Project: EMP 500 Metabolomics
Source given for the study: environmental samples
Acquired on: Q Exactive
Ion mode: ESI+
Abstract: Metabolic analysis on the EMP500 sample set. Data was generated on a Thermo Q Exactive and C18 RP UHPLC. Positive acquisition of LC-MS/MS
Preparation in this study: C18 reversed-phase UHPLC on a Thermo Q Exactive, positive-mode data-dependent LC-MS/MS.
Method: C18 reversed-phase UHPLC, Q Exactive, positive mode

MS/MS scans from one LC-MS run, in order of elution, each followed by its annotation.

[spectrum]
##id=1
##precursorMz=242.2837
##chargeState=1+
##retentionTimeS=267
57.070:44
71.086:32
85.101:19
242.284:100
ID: The ion is C16H36N+. Likely class: Organonitrogen compounds. (p = 1.00).
Fragment ions: 57.070 C4H9+ | 71.086 C5H11+ | 85.101 C6H13+ | 242.284 C16H36N+ (precursor)

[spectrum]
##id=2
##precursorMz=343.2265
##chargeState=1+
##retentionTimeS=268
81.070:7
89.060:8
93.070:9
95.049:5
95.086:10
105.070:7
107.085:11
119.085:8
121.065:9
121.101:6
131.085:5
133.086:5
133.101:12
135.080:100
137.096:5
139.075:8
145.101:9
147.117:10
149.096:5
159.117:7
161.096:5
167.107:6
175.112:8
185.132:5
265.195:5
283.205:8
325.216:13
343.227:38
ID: The ion is C22H31O3+. (p = 1.00).
Fragment ions: 81.070 C6H9+ | 93.070 C7H9+ | 95.049 C6H7O+ | 95.086 C7H11+ | 105.070 C8H9+ | 107.085 C8H11+ | 119.085 C9H11+ | 121.065 C8H9O+ | 121.101 C9H13+ | 131.085 C10H11+ | 133.101 C10H13+ | 135.080 C9H11O+ | 137.096 C9H13O+ | 139.075 C8H11O2+ | 145.101 C11H13+ | 147.117 C11H15+ | 149.096 C10H13O+ | 159.117 C12H15+ | 161.096 C11H13O+ | 167.107 C10H15O2+ | 175.112 C12H15O+ | 185.132 C14H17+ | 265.195 C20H25+ loss of C2H6O3 | 283.205 C20H27O+ loss of C2H4O2 | 325.216 C22H29O2+ loss of H2O | 343.227 C22H31O3+ (precursor)

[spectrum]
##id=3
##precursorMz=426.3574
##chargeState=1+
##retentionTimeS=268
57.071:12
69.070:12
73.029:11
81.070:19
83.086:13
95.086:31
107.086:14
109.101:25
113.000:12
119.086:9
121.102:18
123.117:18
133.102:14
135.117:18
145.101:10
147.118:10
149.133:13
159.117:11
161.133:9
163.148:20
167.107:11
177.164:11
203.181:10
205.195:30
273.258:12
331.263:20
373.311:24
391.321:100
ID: C25H48NO4+; most likely C25H44O4 as [M+NH4]+. No structure assigned. (p = 0.96).
Fragment ions: 57.071 C4H9+ | 69.070 C5H9+ | 73.029 C3H5O2+ | 81.070 C6H9+ | 83.086 C6H11+ | 95.086 C7H11+ | 107.086 C8H11+ | 109.101 C8H13+ | 119.086 C9H11+ | 121.102 C9H13+ | 123.117 C9H15+ | 133.102 C10H13+ | 135.117 C10H15+ | 145.101 C11H13+ | 147.118 C11H15+ | 149.133 C11H17+ | 159.117 C12H15+ | 161.133 C12H17+ | 163.148 C12H19+ | 167.107 C10H15O2+ | 177.164 C13H21+ | 205.195 C15H25+ | 331.263 C22H35O2+ loss of C3H13NO2 | 373.311 C25H41O2+ loss of 2 H2O + NH3 | 391.321 C25H43O3+ loss of H2O + NH3

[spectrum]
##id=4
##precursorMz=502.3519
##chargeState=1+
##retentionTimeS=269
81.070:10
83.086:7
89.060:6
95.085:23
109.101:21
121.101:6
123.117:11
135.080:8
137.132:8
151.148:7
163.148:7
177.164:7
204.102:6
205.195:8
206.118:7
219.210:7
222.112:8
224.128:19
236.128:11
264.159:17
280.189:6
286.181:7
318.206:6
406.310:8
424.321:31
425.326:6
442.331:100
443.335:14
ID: C30H48NO5+; most likely C30H47NO5 as [M+H]+. No structure assigned. (p = 0.96).
Fragment ions: 81.070 C6H9+ | 83.086 C6H11+ | 95.085 C7H11+ | 109.101 C8H13+ | 121.101 C9H13+ | 123.117 C9H15+ | 135.080 C9H11O+ | 137.132 C10H17+ | 151.148 C11H19+ | 163.148 C12H19+ | 177.164 C13H21+ | 204.102 C12H14NO2+ | 205.195 C15H25+ | 206.118 C12H16NO2+ | 219.210 C16H27+ | 222.112 C12H16NO3+ | 224.128 C12H18NO3+ | 236.128 C13H18NO3+ | 264.159 C15H22NO3+ | 280.189 C16H26NO3+ | 286.181 C18H24NO2+ | 318.206 C19H28NO3+ | 406.310 C28H40NO+ loss of C2H8O4 | 424.321 C28H42NO2+ loss of C2H6O3 | 442.331 C28H44NO3+ loss of C2H4O2

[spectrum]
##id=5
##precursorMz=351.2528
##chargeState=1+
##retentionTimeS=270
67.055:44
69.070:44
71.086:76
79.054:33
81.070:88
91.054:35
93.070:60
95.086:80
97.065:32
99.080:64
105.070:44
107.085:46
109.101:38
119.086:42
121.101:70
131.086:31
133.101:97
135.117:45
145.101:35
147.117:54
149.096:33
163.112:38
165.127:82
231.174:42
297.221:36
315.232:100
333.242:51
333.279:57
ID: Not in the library, but it fragments like Oxandrolone (CC12COC(=O)CC1CCC1C2CCC2(C)C1CCC2(C)O) offset by +44.0262 = +C2H4O. Likely C21H34O4, observed as [M+H]+. The link is tentative.
Fragment ions: 67.055 C5H7+ | 69.070 C5H9+ | 79.054 C6H7+ | 81.070 C6H9+ | 91.054 C7H7+ | 93.070 C7H9+ | 95.086 C7H11+ | 97.065 C6H9O+ | 99.080 C6H11O+ | 105.070 C8H9+ | 107.085 C8H11+ | 109.101 C8H13+ | 119.086 C9H11+ | 121.101 C9H13+ | 131.086 C10H11+ | 133.101 C10H13+ | 135.117 C10H15+ | 145.101 C11H13+ | 147.117 C11H15+ | 149.096 C10H13O+ | 163.112 C11H15O+ | 165.127 C11H17O+ | 231.174 C16H23O+ | 297.221 C21H29O+ loss of 3 H2O | 315.232 C21H31O2+ loss of 2 H2O | 333.242 C21H33O3+ loss of H2O

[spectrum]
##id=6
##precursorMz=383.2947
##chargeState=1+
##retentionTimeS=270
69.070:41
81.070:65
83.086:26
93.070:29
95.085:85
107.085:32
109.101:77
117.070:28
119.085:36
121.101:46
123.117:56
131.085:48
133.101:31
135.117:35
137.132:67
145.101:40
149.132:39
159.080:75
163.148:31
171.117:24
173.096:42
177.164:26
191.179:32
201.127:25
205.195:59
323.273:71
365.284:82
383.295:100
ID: The ion is C26H39O2+. (p = 1.00).
Fragment ions: 69.070 C5H9+ | 81.070 C6H9+ | 83.086 C6H11+ | 93.070 C7H9+ | 95.085 C7H11+ | 107.085 C8H11+ | 109.101 C8H13+ | 117.070 C9H9+ | 119.085 C9H11+ | 121.101 C9H13+ | 123.117 C9H15+ | 131.085 C10H11+ | 133.101 C10H13+ | 135.117 C10H15+ | 137.132 C10H17+ | 145.101 C11H13+ | 149.132 C11H17+ | 159.080 C11H11O+ | 163.148 C12H19+ | 171.117 C13H15+ | 173.096 C12H13O+ | 177.164 C13H21+ | 191.179 C14H23+ | 201.127 C14H17O+ | 205.195 C15H25+ | 323.273 C24H35+ loss of C2H4O2 | 365.284 C26H37O+ loss of H2O | 383.295 C26H39O2+ (precursor)

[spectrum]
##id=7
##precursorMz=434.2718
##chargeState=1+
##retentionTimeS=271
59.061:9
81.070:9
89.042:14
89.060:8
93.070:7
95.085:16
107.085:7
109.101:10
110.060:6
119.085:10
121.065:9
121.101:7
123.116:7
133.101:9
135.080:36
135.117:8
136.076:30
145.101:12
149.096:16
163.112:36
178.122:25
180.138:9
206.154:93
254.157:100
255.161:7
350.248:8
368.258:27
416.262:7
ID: C25H40NO3S+; most likely C25H39NO3S as [M+H]+. No structure assigned. (p = 0.94).
Fragment ions: 81.070 C6H9+ | 89.042 C4H9S+ | 93.070 C7H9+ | 95.085 C7H11+ | 107.085 C8H11+ | 109.101 C8H13+ | 110.060 C6H8NO+ | 119.085 C9H11+ | 121.065 C8H9O+ | 121.101 C9H13+ | 123.116 C9H15+ | 133.101 C10H13+ | 135.080 C9H11O+ | 135.117 C10H15+ | 136.076 C8H10NO+ | 145.101 C11H13+ | 149.096 C10H13O+ | 163.112 C11H15O+ | 178.122 C11H16NO+ | 180.138 C11H18NO+ | 206.154 C13H20NO+ | 254.157 C14H24NOS+ | 350.248 C24H32NO+ loss of CH8O2S | 368.258 C24H34NO2+ loss of CH6OS | 416.262 C25H38NO2S+ loss of H2O

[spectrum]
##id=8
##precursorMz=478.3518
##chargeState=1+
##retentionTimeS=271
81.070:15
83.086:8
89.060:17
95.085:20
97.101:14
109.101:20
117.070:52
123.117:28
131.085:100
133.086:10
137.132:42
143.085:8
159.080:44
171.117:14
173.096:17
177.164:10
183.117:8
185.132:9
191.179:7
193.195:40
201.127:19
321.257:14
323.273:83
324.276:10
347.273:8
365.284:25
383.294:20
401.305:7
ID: C28H48NO5+; most likely C28H44O5 as [M+NH4]+. No structure assigned. (p = 0.99).
Fragment ions: 81.070 C6H9+ | 83.086 C6H11+ | 95.085 C7H11+ | 97.101 C7H13+ | 109.101 C8H13+ | 117.070 C9H9+ | 123.117 C9H15+ | 131.085 C10H11+ | 137.132 C10H17+ | 143.085 C11H11+ | 159.080 C11H11O+ | 171.117 C13H15+ | 173.096 C12H13O+ | 177.164 C13H21+ | 183.117 C14H15+ | 185.132 C14H17+ | 191.179 C14H23+ | 193.195 C14H25+ | 201.127 C14H17O+ | 347.273 C26H35+ | 365.284 C26H37O+ | 383.294 C26H39O2+ loss of C2H9NO3 | 401.305 C26H41O3+ loss of C2H7NO2

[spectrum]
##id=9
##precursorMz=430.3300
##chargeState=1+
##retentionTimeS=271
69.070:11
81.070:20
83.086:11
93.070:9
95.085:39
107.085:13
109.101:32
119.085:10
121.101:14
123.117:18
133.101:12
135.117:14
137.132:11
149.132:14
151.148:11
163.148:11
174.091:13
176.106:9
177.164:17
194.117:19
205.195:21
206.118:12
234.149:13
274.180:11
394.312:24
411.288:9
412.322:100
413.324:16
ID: Ion formula probably C27H44NO3+. (p = 0.83).
Fragment ions: 69.070 C5H9+ | 81.070 C6H9+ | 83.086 C6H11+ | 93.070 C7H9+ | 95.085 C7H11+ | 107.085 C8H11+ | 109.101 C8H13+ | 119.085 C9H11+ | 121.101 C9H13+ | 123.117 C9H15+ | 133.101 C10H13+ | 135.117 C10H15+ | 137.132 C10H17+ | 149.132 C11H17+ | 151.148 C11H19+ | 163.148 C12H19+ | 174.091 C11H12NO+ | 176.106 C11H14NO+ | 177.164 C13H21+ | 194.117 C11H16NO2+ | 205.195 C15H25+ | 206.118 C12H16NO2+ | 234.149 C14H20NO2+ | 274.180 C17H24NO2+ | 394.312 C27H40NO+ loss of 2 H2O | 412.322 C27H42NO2+ loss of H2O

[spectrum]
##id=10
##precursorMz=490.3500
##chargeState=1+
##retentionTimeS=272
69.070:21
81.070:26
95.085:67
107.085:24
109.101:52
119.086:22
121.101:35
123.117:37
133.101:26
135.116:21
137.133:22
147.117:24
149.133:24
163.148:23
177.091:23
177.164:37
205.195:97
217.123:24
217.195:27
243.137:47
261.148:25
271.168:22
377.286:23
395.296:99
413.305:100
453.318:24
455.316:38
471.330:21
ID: C29H48NO5+; most likely C29H44O5 as [M+NH4]+. No structure assigned. Likely class: Prenol lipids. (p = 0.93).
Fragment ions: 69.070 C5H9+ | 81.070 C6H9+ | 95.085 C7H11+ | 107.085 C8H11+ | 109.101 C8H13+ | 119.086 C9H11+ | 121.101 C9H13+ | 123.117 C9H15+ | 133.101 C10H13+ | 135.116 C10H15+ | 137.133 C10H17+ | 147.117 C11H15+ | 149.133 C11H17+ | 163.148 C12H19+ | 177.091 C11H13O2+ | 177.164 C13H21+ | 205.195 C15H25+ | 217.123 C14H17O2+ | 217.195 C16H25+ | 243.137 C16H19O2+ | 261.148 C16H21O3+ | 271.168 C18H23O2+ | 377.286 C27H37O+ | 395.296 C27H39O2+ loss of C2H9NO3 | 413.305 C27H41O3+ loss of C2H7NO2 | 455.316 C29H43O4+ loss of H2O + NH3

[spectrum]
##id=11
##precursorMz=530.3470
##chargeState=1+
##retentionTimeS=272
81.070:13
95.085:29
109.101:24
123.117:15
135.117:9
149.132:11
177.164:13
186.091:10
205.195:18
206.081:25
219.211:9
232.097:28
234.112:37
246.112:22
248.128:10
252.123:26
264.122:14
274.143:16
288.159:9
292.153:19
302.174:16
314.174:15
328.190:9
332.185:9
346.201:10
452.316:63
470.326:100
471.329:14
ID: C31H48NO6+; most likely C31H47NO6 as [M+H]+. No structure assigned. (p = 0.97).
Fragment ions: 81.070 C6H9+ | 95.085 C7H11+ | 109.101 C8H13+ | 123.117 C9H15+ | 135.117 C10H15+ | 149.132 C11H17+ | 177.164 C13H21+ | 186.091 C12H12NO+ | 205.195 C15H25+ | 206.081 C11H12NO3+ | 219.211 C16H27+ | 232.097 C13H14NO3+ | 234.112 C13H16NO3+ | 246.112 C14H16NO3+ | 248.128 C14H18NO3+ | 252.123 C13H18NO4+ | 264.122 C14H18NO4+ | 274.143 C16H20NO3+ | 288.159 C17H22NO3+ | 292.153 C16H22NO4+ | 302.174 C18H24NO3+ | 314.174 C19H24NO3+ | 328.190 C20H26NO3+ | 332.185 C19H26NO4+ | 346.201 C20H28NO4+ | 452.316 C29H42NO3+ loss of C2H6O3 | 470.326 C29H44NO4+ loss of C2H4O2

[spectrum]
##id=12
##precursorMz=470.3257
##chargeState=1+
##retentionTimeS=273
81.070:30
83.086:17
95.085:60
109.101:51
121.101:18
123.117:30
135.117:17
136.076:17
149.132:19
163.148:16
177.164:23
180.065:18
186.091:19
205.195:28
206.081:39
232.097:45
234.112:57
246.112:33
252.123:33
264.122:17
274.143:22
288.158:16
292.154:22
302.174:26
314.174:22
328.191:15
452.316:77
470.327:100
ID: The ion is C29H44NO4+. (p = 0.96) May be an in-source fragment of 11.
Fragment ions: 81.070 C6H9+ | 83.086 C6H11+ | 95.085 C7H11+ | 109.101 C8H13+ | 121.101 C9H13+ | 123.117 C9H15+ | 135.117 C10H15+ | 136.076 C8H10NO+ | 149.132 C11H17+ | 163.148 C12H19+ | 177.164 C13H21+ | 180.065 C9H10NO3+ | 186.091 C12H12NO+ | 205.195 C15H25+ | 206.081 C11H12NO3+ | 232.097 C13H14NO3+ | 234.112 C13H16NO3+ | 246.112 C14H16NO3+ | 252.123 C13H18NO4+ | 264.122 C14H18NO4+ | 274.143 C16H20NO3+ | 288.158 C17H22NO3+ | 292.154 C16H22NO4+ | 302.174 C18H24NO3+ | 314.174 C19H24NO3+ | 328.191 C20H26NO3+ | 452.316 C29H42NO3+ loss of H2O | 470.327 C29H44NO4+ (precursor)
